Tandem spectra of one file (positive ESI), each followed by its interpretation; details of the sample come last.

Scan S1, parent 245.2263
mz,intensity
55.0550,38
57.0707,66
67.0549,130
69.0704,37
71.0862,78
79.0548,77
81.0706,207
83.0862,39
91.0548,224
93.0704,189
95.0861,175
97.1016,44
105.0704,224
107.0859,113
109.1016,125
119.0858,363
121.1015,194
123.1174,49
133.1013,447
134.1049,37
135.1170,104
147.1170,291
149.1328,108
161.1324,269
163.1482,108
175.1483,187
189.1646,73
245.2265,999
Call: Composition C18H29+; not identified further. RT = 7.2 min.
Fragment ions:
- 245.2265: precursor
- 189.1646: C14H21+ (loss of C4H8)
- 175.1483: C13H19+ (loss of C5H10)
- 163.1482: C12H19+ (loss of C6H10)
- 161.1324: C12H17+ (loss of C6H12)
- 149.1328: C11H17+ (loss of C7H12)
- 147.1170: C11H15+ (loss of C7H14)
- 135.1170: C10H15+
- 133.1013: C10H13+
- 123.1174: C9H15+
- 121.1015: C9H13+
- 119.0858: C9H11+
- 109.1016: C8H13+
- 107.0859: C8H11+
- 105.0704: C8H9+
- 97.1016: C7H13+
- 95.0861: C7H11+
- 93.0704: C7H9+
- 91.0548: C7H7+
- 83.0862: C6H11+
- 81.0706: C6H9+
- 79.0548: C6H7+
- 71.0862: C5H11+
- 69.0704: C5H9+
- 67.0549: C5H7+
- 57.0707: C4H9+
- 55.0550: C4H7+

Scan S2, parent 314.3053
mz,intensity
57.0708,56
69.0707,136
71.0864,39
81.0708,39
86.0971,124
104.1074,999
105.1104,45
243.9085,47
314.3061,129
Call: Likely formula C19H39NO2 ([M+H]+, ion C19H40NO2+). RT = 7.2 min.
Chance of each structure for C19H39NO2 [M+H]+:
- N-[(2R)-1-hydroxy-3-methylbutan-2-yl]tetradecanamide, CCCCCCCCCCCCCC(=O)NC(CO)C(C)C 0.16
- not listed 0.84
Fragment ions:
- 314.3061: precursor
- 104.1074: C5H14NO+
- 86.0971: C5H12N+
- 69.0707: C5H9+
- 57.0708: C4H9+

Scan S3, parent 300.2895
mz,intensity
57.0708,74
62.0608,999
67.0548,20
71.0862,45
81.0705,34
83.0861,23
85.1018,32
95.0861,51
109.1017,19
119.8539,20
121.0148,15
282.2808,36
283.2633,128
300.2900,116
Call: Neutral formula C18H37NO2 ([M+H]+); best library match Palmitoylethanolamide, SMILES CCCCCCCCCCCCCCCC(=O)NCCO. Chain, branch and double-bond positions are not determined. Class: Carboximidic acids and derivatives. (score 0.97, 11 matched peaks). RT = 7.2 min.
Fragment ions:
- 300.2900: precursor
- 283.2633: C18H35O2+ (loss of NH3)
- 282.2808: C18H36NO+ (loss of H2O)
- 109.1017: C8H13+
- 95.0861: C7H11+
- 85.1018: C6H13+
- 83.0861: C6H11+
- 81.0705: C6H9+
- 71.0862: C5H11+
- 67.0548: C5H7+
- 62.0608: C2H8NO+
- 57.0708: C4H9+

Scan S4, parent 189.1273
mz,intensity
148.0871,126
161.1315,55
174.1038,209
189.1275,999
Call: Composition C13H17O+; not identified further. RT = 7.7 min.
Fragment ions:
- 189.1275: precursor
- 174.1038: C12H14O+•

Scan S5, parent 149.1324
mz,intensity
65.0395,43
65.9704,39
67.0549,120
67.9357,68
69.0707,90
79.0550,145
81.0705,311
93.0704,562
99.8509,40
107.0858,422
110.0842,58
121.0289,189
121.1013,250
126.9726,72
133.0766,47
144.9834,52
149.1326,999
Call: Composition C11H17+; not identified further. RT = 7.8 min.
Fragment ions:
- 149.1326: precursor
- 121.1013: C9H13+ (loss of C2H4)
- 107.0858: C8H11+ (loss of C3H6)
- 93.0704: C7H9+ (loss of C4H8)
- 81.0705: C6H9+ (loss of C5H8)
- 79.0550: C6H7+ (loss of C5H10)
- 69.0707: C5H9+ (loss of C6H8)
- 67.0549: C5H7+ (loss of C6H10)
- 65.0395: C5H5+ (loss of C6H12)

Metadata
Source: Rattus norvegicus
Mass spectrometer: Q Exactive
Extract: methanol-water methanol-water (1:1)
Method: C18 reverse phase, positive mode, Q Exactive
Latitude and longitude as deposited: 42.06 N, 87.67 W
Strain: Sprague Dawley
Sleep: ad libitum
Material: feces
Treatment: prebiotic diet (GOS and polydextrose)
Time: time point 3
Data set: ONR Primary - Stool and Plasma
